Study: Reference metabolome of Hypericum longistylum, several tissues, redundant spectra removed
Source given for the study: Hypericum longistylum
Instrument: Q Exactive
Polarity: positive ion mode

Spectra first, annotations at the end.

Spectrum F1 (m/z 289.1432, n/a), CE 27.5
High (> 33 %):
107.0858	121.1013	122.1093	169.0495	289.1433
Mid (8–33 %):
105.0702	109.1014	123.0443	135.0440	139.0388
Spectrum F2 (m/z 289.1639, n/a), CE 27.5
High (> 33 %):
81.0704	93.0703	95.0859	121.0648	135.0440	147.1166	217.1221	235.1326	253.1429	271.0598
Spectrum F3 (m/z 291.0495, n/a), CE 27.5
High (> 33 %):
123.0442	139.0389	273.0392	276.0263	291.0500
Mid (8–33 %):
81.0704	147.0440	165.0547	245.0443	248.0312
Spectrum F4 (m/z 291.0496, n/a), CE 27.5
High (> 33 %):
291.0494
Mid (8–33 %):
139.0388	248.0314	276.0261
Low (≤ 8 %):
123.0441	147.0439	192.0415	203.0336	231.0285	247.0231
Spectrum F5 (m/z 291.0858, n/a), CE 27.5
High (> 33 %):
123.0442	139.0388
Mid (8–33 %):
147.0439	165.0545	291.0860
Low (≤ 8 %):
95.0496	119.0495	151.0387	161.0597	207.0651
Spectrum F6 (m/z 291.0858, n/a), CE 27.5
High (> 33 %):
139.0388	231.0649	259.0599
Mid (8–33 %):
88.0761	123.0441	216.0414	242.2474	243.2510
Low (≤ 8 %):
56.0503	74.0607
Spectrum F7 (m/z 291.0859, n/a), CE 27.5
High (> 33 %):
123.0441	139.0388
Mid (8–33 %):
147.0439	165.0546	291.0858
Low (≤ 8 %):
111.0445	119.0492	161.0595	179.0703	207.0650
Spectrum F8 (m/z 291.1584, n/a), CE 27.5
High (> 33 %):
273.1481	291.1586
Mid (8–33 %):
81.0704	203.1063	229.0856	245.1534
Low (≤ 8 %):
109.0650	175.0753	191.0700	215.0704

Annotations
F1 (289.1432): Composition C17H21O4+; not identified further.
F2 (289.1639): Ion C14H25O6+, likely [M+H]+ of C14H24O6; structure open.
Ranked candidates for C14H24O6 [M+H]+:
  3,10-dihydroxy-4,9-dimethyldodec-6-enedioic acid, CC(CC=CCC(C)C(O)CC(=O)O)C(O)CC(=O)O (30%)
  other (70%)
F3 (291.0495): Fragment formulas: 273.0392 C14H9O6+, 139.0389 C7H7O3+. Ion C14H11O7+, likely [M+H]+ of C14H10O7; structure open. Estimated probability 0.97.
F4 (291.0496): Assigned ions: 247.0231 C12H7O6+, 231.0285 C12H7O5+, 203.0336 C11H7O4+, 147.0439 C9H7O2+, 139.0388 C7H7O3+, 123.0441 C7H7O2+. Ion C14H11O7+, likely [M+H]+ of C14H10O7; structure open. Estimated probability 0.97.
F5 (291.0858): Neutral formula C15H14O6 ([M+H]+); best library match epicatechin, SMILES Oc1cc(O)c2c(c1)OC(c1ccc(O)c(O)c1)C(O)C2. The isomer 3`,4,4`,5,7-Pentahydroxyflavan (Oc1cc(O)c2c(c1)OC(c1ccc(O)c(O)c1)CC2O) fits about as well. (Phenylpropanoids and polyketides > Flavonoids)
F6 (291.0858): Fragments: 259.0599 C14H11O5+, 231.0649 C13H11O4+. Composition C15H15O6+; not identified further. Estimated probability 0.91.
F7 (291.0859): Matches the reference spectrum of epicatechin. Formula C15H14O6, ion [M+H]+, structure Oc1cc(O)c2c(c1)OC(c1ccc(O)c(O)c1)C(O)C2. Ambiguous: 3`,4,4`,5,7-Pentahydroxyflavan (Oc1cc(O)c2c(c1)OC(c1ccc(O)c(O)c1)CC2O) fits too. Belongs to Flavonoids.
F8 (291.1584): Ion C17H23O4+, likely [M+H]+ of C17H22O4; structure open.
Ranked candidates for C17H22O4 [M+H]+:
  CCC(C)C(=O)c1c(O)c(C)c(O)c2c1OC(C)(C)C=C2 (21%)
  COc1cc2c(c3c1C(O)C(C)C(C)O3)C=CC(C)(C)O2 (3%)
  other (76%)
